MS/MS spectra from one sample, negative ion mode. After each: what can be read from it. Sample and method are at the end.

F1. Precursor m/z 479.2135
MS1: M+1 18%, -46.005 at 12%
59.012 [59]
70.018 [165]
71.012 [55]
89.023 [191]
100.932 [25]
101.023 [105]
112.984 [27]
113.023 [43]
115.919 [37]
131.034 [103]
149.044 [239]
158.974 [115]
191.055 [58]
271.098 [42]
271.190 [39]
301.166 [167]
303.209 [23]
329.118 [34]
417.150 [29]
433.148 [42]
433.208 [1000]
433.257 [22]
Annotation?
Peaks explained: 433.208 C20H33O10-, 301.166 C15H25O6-. Ion formula C21H35O12-; adduct and structure open. RT 1.0 min. Energy setting: 21.5.

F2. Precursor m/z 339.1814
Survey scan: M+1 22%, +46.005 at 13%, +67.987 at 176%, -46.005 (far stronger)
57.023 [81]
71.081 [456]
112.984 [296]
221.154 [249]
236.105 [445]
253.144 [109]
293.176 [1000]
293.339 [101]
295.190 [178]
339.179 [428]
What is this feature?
Ion formula C18H27O6-; adduct and structure open. RT 1.1 min. Energy setting: 21.5.

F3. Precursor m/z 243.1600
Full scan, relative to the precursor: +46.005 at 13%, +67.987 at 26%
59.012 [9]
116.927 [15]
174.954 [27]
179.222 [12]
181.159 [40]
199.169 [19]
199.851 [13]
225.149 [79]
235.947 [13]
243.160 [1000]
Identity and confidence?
Fragments: 225.149 C13H21O3-, 181.159 C12H21O-. C13H23O4-; most likely C13H24O4 as [M-H]-. No structure assigned. Likely class: Fatty Acyls. RT 1.1 min. Energy setting: 21.5.
Chance of each structure for C13H24O4 [M-H]-: 3,3,7,7-tetramethylnonanedioic acid, CC(C)(CCCC(C)(C)CC(=O)O)CC(=O)O, p=0.09; Brassylic acid, O=C(O)CCCCCCCCCCCC(=O)O, p=0.04; 4,4,6,6-tetramethylnonanedioic acid, CC(C)(CCC(=O)O)CC(C)(C)CCC(=O)O, p=0.03; something else, p=0.84

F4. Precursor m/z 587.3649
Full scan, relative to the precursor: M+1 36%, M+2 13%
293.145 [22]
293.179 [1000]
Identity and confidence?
Ion formula C28H59O8S2-; adduct and structure open. Another ion of the same compound would help confirm this. RT 1.6 min. Energy setting: 21.5.

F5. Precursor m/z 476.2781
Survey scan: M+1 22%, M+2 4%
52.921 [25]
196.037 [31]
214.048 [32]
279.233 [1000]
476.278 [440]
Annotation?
C23H43NO7P-; most likely C23H44NO7P as [M-H]-. No structure assigned. Likely class: Glycerophospholipids. RT 2.1 min. Energy setting: 21.5.

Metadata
Organism or sample type: Solanum lycopersicum
Mass spectrometer: Thermo Q Exactive Plus Orbitrap
Sample metadata: extract: isopropanol/chloroform/methanol lipid extraction; material: roots; treatment: control (no waterlogging); strain: Moneymaker; method: C30 reversed phase, negative mode
Title: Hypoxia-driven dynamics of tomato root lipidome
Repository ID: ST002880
